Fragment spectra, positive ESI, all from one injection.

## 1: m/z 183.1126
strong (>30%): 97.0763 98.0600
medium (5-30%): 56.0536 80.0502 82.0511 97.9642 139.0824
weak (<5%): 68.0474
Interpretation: Ion formula C9H15N2O2+; adduct and structure open. Estimated probability 0.99. Elutes at 2.2 min.
Peaks:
- 80.0502: C5H6N+
- 97.0763: C5H9N2+ (loss of C4H6O2)
- 98.0600: C5H8NO+ (loss of C4H7NO)

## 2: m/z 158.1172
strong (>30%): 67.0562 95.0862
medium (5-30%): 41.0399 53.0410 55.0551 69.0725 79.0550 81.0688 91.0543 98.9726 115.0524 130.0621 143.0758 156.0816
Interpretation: Ion formula C8H16NO2+; adduct and structure open. Likely class: Oxanes. Estimated probability 1.00. Elutes at 2.3 min.
Peaks:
- 41.0399: C3H5+
- 55.0551: C4H7+
- 79.0550: C6H7+ (loss of C2H9NO2)
- 81.0688: C6H9+ (loss of C2H7NO2)
- 91.0543: C7H7+ (loss of CH9NO2)
- 95.0862: C7H11+ (loss of CH5NO2)

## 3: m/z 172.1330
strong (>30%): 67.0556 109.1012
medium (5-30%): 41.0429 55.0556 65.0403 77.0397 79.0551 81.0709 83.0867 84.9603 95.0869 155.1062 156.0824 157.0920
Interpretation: Ion formula C9H18NO2+; adduct and structure open. Estimated probability 1.00. Elutes at 2.6 min.
Peaks:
- 55.0556: C4H7+
- 67.0556: C5H7+
- 77.0397: C6H5+ (loss of C3H13NO2)
- 79.0551: C6H7+ (loss of C3H11NO2)
- 81.0709: C6H9+ (loss of C3H9NO2)
- 83.0867: C6H11+ (loss of C3H7NO2)
- 95.0869: C7H11+ (loss of C2H7NO2)
- 109.1012: C8H13+ (loss of CH5NO2)
- 155.1062: C9H15O2+ (loss of NH3)

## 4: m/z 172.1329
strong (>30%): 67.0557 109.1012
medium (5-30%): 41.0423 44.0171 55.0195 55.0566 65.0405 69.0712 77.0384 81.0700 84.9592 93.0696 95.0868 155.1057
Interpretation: Ion formula C9H18NO2+; adduct and structure open. Estimated probability 1.00. Elutes at 2.7 min.
Peaks:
- 67.0557: C5H7+
- 69.0712: C5H9+
- 77.0384: C6H5+ (loss of C3H13NO2)
- 81.0700: C6H9+ (loss of C3H9NO2)
- 93.0696: C7H9+ (loss of C2H9NO2)
- 95.0868: C7H11+ (loss of C2H7NO2)
- 109.1012: C8H13+ (loss of CH5NO2)
- 155.1057: C9H15O2+ (loss of NH3)

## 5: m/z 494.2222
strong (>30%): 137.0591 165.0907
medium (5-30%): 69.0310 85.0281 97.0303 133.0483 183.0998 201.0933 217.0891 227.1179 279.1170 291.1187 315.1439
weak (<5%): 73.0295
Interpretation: Ion C21H36NO12+, likely [M+NH4]+ of C21H32O12; structure open. Estimated probability 0.97. Elutes at 3.2 min.
Peaks:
- 85.0281: C4H5O2+
- 133.0483: C5H9O4+
- 137.0591: C8H9O2+
- 165.0907: C10H13O2+
- 315.1439: C15H23O7+

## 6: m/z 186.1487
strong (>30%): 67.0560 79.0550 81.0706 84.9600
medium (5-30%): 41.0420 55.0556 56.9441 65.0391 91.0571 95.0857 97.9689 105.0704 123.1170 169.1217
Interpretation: Ion formula C10H20NO2+; adduct and structure open. Estimated probability 1.00. Elutes at 3.5 min.
Peaks:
- 55.0556: C4H7+
- 65.0391: C5H5+
- 79.0550: C6H7+
- 81.0706: C6H9+
- 95.0857: C7H11+ (loss of C3H9NO2)
- 105.0704: C8H9+ (loss of C2H11NO2)
- 123.1170: C9H15+ (loss of CH5NO2)
- 169.1217: C10H17O2+ (loss of NH3)

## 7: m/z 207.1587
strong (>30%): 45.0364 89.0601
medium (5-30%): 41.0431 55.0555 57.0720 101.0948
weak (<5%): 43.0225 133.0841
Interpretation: Triethylene glycol monobutyl ether, C10H22O4, [M+H]+, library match (level 2). SMILES CCCCOCCOCCOCCO. Elutes at 3.5 min.
Peaks:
- 55.0555: C4H7+
- 89.0601: C4H9O2+ from *CCOCCO
- 101.0948: C6H13O+ from *CCOCCCC

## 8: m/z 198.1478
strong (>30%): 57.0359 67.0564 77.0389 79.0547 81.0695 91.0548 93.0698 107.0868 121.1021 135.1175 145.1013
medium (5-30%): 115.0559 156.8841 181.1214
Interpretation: Ion formula C11H20NO2+; adduct and structure open. Estimated probability 1.00. Elutes at 3.6 min.
Peaks:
- 77.0389: C6H5+
- 79.0547: C6H7+
- 81.0695: C6H9+
- 91.0548: C7H7+
- 93.0698: C7H9+
- 107.0868: C8H11+ (loss of C3H9NO2)
- 121.1021: C9H13+ (loss of C2H7NO2)
- 135.1175: C10H15+ (loss of CH5NO2)
- 145.1013: C11H13+ (loss of 2 H2O + NH3)
- 181.1214: C11H17O2+ (loss of NH3)

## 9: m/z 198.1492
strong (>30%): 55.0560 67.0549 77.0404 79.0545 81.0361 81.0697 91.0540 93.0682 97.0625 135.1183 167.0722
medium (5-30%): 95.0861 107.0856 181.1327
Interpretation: Ion formula C11H20NO2+; adduct and structure open. Estimated probability 1.00. Elutes at 3.6 min.
Peaks:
- 67.0549: C5H7+
- 79.0545: C6H7+
- 81.0697: C6H9+
- 91.0540: C7H7+
- 95.0861: C7H11+
- 107.0856: C8H11+ (loss of C3H9NO2)
- 135.1183: C10H15+ (loss of CH5NO2)

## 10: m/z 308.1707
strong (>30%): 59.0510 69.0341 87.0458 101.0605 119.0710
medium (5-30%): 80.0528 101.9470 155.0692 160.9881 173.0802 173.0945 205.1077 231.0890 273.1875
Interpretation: Ion C13H26NO7+, likely [M+NH4]+ of C13H22O7; structure open. Likely class: Carboxylic acids and derivatives. Estimated probability 0.97. Elutes at 3.6 min.
Peaks:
- 69.0341: C4H5O+
- 101.0605: C5H9O2+
- 119.0710: C5H11O3+
- 155.0692: C8H11O3+
- 173.0802: C8H13O4+
- 173.0945: C12H13O+
- 205.1077: C9H17O5+
Structure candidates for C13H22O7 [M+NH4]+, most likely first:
- COC(=O)CC(C)OC(=O)CC(C)OC(=O)CC(C)O 46%
- not listed 54%

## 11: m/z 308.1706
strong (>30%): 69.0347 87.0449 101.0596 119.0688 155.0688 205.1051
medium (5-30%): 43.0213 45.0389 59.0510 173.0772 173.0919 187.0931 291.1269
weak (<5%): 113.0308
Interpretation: Ion C13H26NO7+, likely [M+NH4]+ of C13H22O7; structure open. Likely class: Carboxylic acids and derivatives. Estimated probability 1.00. Elutes at 3.7 min.
Peaks:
- 69.0347: C4H5O+
- 87.0449: C4H7O2+
- 101.0596: C5H9O2+
- 119.0688: C5H11O3+
- 155.0688: C8H11O3+
- 205.1051: C9H17O5+
Structure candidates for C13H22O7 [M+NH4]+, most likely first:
- COC(=O)CC(C)OC(=O)CC(C)OC(=O)CC(C)O 46%
- not listed 54%

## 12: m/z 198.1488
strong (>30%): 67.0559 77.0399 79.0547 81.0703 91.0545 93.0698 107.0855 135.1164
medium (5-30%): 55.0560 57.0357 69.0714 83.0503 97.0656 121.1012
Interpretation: Ion formula C11H20NO2+; adduct and structure open. Estimated probability 1.00. Elutes at 3.7 min.
Peaks:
- 77.0399: C6H5+
- 79.0547: C6H7+
- 81.0703: C6H9+
- 83.0503: C5H7O+
- 91.0545: C7H7+
- 93.0698: C7H9+
- 97.0656: C6H9O+
- 107.0855: C8H11+ (loss of C3H9NO2)
- 121.1012: C9H13+ (loss of C2H7NO2)
- 135.1164: C10H15+ (loss of CH5NO2)

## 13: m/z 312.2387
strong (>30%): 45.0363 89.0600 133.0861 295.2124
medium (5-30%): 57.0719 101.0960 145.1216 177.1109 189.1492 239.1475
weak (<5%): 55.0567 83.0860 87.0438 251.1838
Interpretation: Ion C14H34NO6+, likely [M+NH4]+ of C14H30O6; structure open. Likely class: Organooxygen compounds. Estimated probability 0.93. Elutes at 3.8 min.
Peaks:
- 89.0600: C4H9O2+
- 101.0960: C6H13O+
- 133.0861: C6H13O3+
- 145.1216: C8H17O2+
- 239.1475: C10H23O6+ (loss of C4H11N)
- 251.1838: C12H27O5+ (loss of C2H7NO)
- 295.2124: C14H31O6+ (loss of NH3)
Structure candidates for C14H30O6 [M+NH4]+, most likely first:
- 2-[2-[2-[2-(2-butoxyethoxy)ethoxy]ethoxy]ethoxy]ethanol, CCCCOCCOCCOCCOCCOCCO 46%
- not listed 54%

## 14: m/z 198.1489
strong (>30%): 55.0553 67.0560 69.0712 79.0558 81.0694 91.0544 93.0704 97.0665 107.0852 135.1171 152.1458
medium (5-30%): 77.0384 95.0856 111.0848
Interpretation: Ion formula C11H20NO2+; adduct and structure open. Estimated probability 0.96. Elutes at 3.9 min.
Peaks:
- 55.0553: C4H7+
- 69.0712: C5H9+
- 77.0384: C6H5+
- 81.0694: C6H9+
- 91.0544: C7H7+
- 93.0704: C7H9+
- 95.0856: C7H11+
- 107.0852: C8H11+ (loss of C3H9NO2)
- 135.1171: C10H15+ (loss of CH5NO2)

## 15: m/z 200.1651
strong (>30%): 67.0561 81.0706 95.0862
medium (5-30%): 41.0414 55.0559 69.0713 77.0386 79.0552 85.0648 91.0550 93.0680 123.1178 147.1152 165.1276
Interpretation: Ion formula C11H22NO2+; adduct and structure open. Estimated probability 0.98. Elutes at 4.0 min.
Peaks:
- 69.0713: C5H9+
- 77.0386: C6H5+
- 79.0552: C6H7+
- 81.0706: C6H9+
- 85.0648: C5H9O+
- 91.0550: C7H7+
- 95.0862: C7H11+
- 123.1178: C9H15+ (loss of C2H7NO2)
- 165.1276: C11H17O+ (loss of H2O + NH3)

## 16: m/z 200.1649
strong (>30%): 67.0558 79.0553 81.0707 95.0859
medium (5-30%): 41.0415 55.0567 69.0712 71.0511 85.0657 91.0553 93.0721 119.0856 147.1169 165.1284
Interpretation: Ion formula C11H22NO2+; adduct and structure open. Estimated probability 0.98. Elutes at 4.1 min.
Peaks:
- 69.0712: C5H9+
- 79.0553: C6H7+
- 81.0707: C6H9+
- 85.0657: C5H9O+
- 91.0553: C7H7+
- 95.0859: C7H11+
- 119.0856: C9H11+ (loss of C2H11NO2)
- 147.1169: C11H15+ (loss of 2 H2O + NH3)
- 165.1284: C11H17O+ (loss of H2O + NH3)

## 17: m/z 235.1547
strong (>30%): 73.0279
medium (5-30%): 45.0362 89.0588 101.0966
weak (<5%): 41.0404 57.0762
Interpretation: Ion C11H23O5+, likely [M+H]+ of C11H22O5; structure open. Likely class: Carboxylic acids and derivatives. Estimated probability 0.99. Elutes at 4.1 min.
Peaks:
- 73.0279: C3H5O2+
- 89.0588: C4H9O2+
- 101.0966: C6H13O+
Structure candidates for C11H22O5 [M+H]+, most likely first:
- 2-[2-(2-butoxyethoxy)ethoxy]ethyl formate, CCCCOCCOCCOCCOC=O 20%
- not listed 80%

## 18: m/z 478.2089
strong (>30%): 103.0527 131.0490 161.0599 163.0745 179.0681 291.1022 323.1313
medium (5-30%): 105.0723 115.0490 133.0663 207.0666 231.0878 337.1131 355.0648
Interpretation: Ion formula C24H32NO9+; adduct and structure open. Estimated probability 0.99. Elutes at 4.4 min.
Peaks:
- 131.0490: C9H7O+
- 161.0599: C10H9O2+
- 163.0745: C10H11O2+
- 207.0666: C11H11O4+
- 231.0878: C10H15O6+
- 323.1313: C13H23O9+

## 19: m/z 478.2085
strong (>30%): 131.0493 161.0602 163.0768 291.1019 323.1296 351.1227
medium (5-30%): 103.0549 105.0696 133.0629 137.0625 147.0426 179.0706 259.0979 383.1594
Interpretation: Ion formula C24H32NO9+; adduct and structure open. Estimated probability 0.99. Elutes at 4.4 min.
Peaks:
- 103.0549: C8H7+
- 105.0696: C8H9+
- 131.0493: C9H7O+
- 147.0426: C9H7O2+
- 161.0602: C10H9O2+
- 163.0768: C10H11O2+
- 179.0706: C10H11O3+
- 259.0979: C15H15O4+
- 351.1227: C21H19O5+

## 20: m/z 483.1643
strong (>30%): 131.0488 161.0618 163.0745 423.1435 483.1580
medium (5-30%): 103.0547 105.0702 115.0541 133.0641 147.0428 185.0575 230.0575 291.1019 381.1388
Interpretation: Ion C24H28NaO9+, likely [M+Na]+ of C24H28O9; structure open. Estimated probability 0.95. Elutes at 4.4 min.
Peaks:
- 103.0547: C8H7+
- 105.0702: C8H9+
- 115.0541: C9H7+
- 131.0488: C9H7O+
- 133.0641: C9H9O+
- 163.0745: C10H11O2+
- 185.0575: C10H10NaO2+
- 291.1019: C19H15O3+
- 483.1580: C24H28NaO9+ precursor
Structure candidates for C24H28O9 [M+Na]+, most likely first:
- COc1cc(C(O)C(COC(C)=O)Oc2ccc(C=CCOC(C)=O)cc2OC)ccc1O 50%
- COc1cc(C(O)C(COC(C)=O)Oc2ccc(C=CCOC(C)=O)cc2)cc(OC)c1O 4%
- not listed 46%

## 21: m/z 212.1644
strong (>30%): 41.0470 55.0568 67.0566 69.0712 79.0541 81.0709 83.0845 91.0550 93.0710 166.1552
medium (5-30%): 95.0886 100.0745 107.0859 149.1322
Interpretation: Ion formula C12H22NO2+; adduct and structure open. Estimated probability 0.99. Elutes at 4.4 min.
Peaks:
- 69.0712: C5H9+
- 79.0541: C6H7+
- 81.0709: C6H9+
- 83.0845: C6H11+
- 91.0550: C7H7+
- 93.0710: C7H9+
- 100.0745: C5H10NO+
- 107.0859: C8H11+
- 149.1322: C11H17+ (loss of CH5NO2)

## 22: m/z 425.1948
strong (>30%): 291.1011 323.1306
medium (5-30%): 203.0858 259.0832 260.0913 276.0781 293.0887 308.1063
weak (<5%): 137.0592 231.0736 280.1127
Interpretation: Ion formula C25H29O6+; adduct and structure open. Estimated probability 0.97. Elutes at 4.5 min.
Peaks:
- 203.0858: C16H11+
- 291.1011: C19H15O3+
- 323.1306: C20H19O4+

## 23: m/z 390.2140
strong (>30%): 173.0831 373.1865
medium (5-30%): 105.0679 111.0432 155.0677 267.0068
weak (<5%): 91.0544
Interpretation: Ion formula C18H32NO8+; adduct and structure open. Estimated probability 1.00. Elutes at 4.7 min.
Peaks:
- 111.0432: C6H7O2+
- 373.1865: C18H29O8+ (loss of NH3)

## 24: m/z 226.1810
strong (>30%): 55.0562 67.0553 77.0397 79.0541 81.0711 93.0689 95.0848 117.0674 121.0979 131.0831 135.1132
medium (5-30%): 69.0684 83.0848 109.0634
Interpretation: Ion formula C13H24NO2+; adduct and structure open. Estimated probability 0.99. Elutes at 4.8 min.
Peaks:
- 67.0553: C5H7+
- 77.0397: C6H5+
- 79.0541: C6H7+
- 81.0711: C6H9+
- 83.0848: C6H11+
- 93.0689: C7H9+
- 95.0848: C7H11+
- 109.0634: C7H9O+

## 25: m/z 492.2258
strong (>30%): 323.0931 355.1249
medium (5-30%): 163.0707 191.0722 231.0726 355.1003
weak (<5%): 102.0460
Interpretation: Ion formula C25H34NO9+; adduct and structure open. Estimated probability 0.97. Elutes at 4.8 min.
Peaks:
- 231.0726: C6H15O9+
- 355.1003: C16H19O9+

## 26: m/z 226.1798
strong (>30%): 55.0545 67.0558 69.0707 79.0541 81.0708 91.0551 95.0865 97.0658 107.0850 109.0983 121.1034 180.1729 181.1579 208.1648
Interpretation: Ion formula C13H24NO2+; adduct and structure open. Estimated probability 1.00. Elutes at 4.9 min.
Peaks:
- 55.0545: C4H7+
- 69.0707: C5H9+
- 79.0541: C6H7+
- 81.0708: C6H9+
- 91.0551: C7H7+
- 95.0865: C7H11+
- 97.0658: C6H9O+
- 107.0850: C8H11+
- 181.1579: C12H21O+ (loss of CH3NO)

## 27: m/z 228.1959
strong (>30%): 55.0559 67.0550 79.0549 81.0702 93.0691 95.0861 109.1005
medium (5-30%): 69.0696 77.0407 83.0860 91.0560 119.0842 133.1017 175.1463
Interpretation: Ion formula C13H26NO2+; adduct and structure open. Estimated probability 1.00. Elutes at 5.1 min.
Peaks:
- 67.0550: C5H7+
- 69.0696: C5H9+
- 79.0549: C6H7+
- 81.0702: C6H9+
- 83.0860: C6H11+
- 93.0691: C7H9+
- 95.0861: C7H11+
- 109.1005: C8H13+
- 119.0842: C9H11+
- 133.1017: C10H13+ (loss of C3H13NO2)

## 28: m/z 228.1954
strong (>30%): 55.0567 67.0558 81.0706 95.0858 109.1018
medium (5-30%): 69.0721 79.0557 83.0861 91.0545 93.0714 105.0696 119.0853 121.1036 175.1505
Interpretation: Ion formula C13H26NO2+; adduct and structure open. Estimated probability 1.00. Elutes at 5.2 min.
Peaks:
- 79.0557: C6H7+
- 81.0706: C6H9+
- 83.0861: C6H11+
- 91.0545: C7H7+
- 95.0858: C7H11+
- 105.0696: C8H9+
- 109.1018: C8H13+
- 119.0853: C9H11+

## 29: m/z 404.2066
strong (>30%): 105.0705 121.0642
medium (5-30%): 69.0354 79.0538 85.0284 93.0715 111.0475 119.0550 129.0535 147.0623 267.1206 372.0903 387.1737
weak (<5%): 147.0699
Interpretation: Ion C22H30NO6+, likely [M+NH4]+ of C22H26O6; structure open. Estimated probability 0.95. Elutes at 5.2 min.
Peaks:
- 79.0538: C6H7+
- 85.0284: C4H5O2+
- 105.0705: C8H9+
- 121.0642: C8H9O+
- 129.0535: C6H9O3+
- 267.1206: C14H19O5+
Structure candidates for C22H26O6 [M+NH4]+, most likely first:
- Cc1ccc(C2OC3COC(c4ccc(C)cc4)OC3C(C(O)CO)O2)cc1 47%
- Cc1ccc(C2OCC(C(O)C(O)C3COC(c4ccc(C)cc4)O3)O2)cc1 9%
- Cc1ccccc1C1OC2COC(c3ccccc3C)OC2C(C(O)CO)O1 4%
- Cc1ccc(C2OCC(C3OC(c4ccc(C)cc4)OC3C(O)CO)O2)cc1 3%
- not listed 37%

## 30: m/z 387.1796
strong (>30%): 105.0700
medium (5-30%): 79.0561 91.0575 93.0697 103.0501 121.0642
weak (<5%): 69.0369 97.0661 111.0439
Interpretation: Ion C22H27O6+, likely [M+H]+ of C22H26O6; structure open. Estimated probability 0.91. Elutes at 5.2 min.
Peaks:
- 93.0697: C7H9+
- 105.0700: C8H9+
- 121.0642: C8H9O+
Structure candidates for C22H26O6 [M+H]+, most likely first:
- Cc1ccc(C2OC3COC(c4ccc(C)cc4)OC3C(C(O)CO)O2)cc1 51%
- Cc1ccc(C2OCC(C3OC(c4ccc(C)cc4)OC3C(O)CO)O2)cc1 5%
- Cc1ccc(C2OCC(C(O)C(O)C3COC(c4ccc(C)cc4)O3)O2)cc1 4%
- not listed 40%

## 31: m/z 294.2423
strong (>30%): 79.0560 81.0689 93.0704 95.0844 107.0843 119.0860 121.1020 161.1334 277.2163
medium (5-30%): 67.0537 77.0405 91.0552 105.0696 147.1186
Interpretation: Ion formula C18H32NO2+; adduct and structure open. Estimated probability 0.97. Elutes at 5.2 min.
Peaks:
- 67.0537: C5H7+
- 81.0689: C6H9+
- 91.0552: C7H7+
- 93.0704: C7H9+
- 95.0844: C7H11+
- 105.0696: C8H9+
- 107.0843: C8H11+
- 119.0860: C9H11+
- 121.1020: C9H13+
- 161.1334: C12H17+
- 277.2163: C18H29O2+ (loss of NH3)

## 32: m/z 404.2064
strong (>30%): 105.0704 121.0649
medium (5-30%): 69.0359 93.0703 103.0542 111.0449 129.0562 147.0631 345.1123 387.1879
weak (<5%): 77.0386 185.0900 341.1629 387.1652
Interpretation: Ion formula C22H30NO6+; adduct and structure open. Estimated probability 1.00. Elutes at 5.2 min.
Peaks:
- 77.0386: C6H5+
- 93.0703: C7H9+
- 103.0542: C8H7+
- 105.0704: C8H9+
- 111.0449: C6H7O2+
- 121.0649: C8H9O+

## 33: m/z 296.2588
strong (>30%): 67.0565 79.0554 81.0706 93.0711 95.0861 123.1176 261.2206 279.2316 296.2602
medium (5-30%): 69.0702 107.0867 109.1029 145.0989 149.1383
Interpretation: Ion formula C18H34NO2+; adduct and structure open. Estimated probability 1.00. Elutes at 5.3 min.
Peaks:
- 69.0702: C5H9+
- 79.0554: C6H7+
- 81.0706: C6H9+
- 93.0711: C7H9+
- 95.0861: C7H11+
- 107.0867: C8H11+
- 123.1176: C9H15+
- 261.2206: C18H29O+ (loss of H2O + NH3)
- 279.2316: C18H31O2+ (loss of NH3)
- 296.2602: C18H34NO2+ precursor

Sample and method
Source given for the study: unidentified soil organisms
MS platform: TripleTOF 5600
Material: soil
Method: positive mode, TripleTOF 5600
Data set: Nitrogen deposition soil samples
Keywords: untargeted soil metabolomics
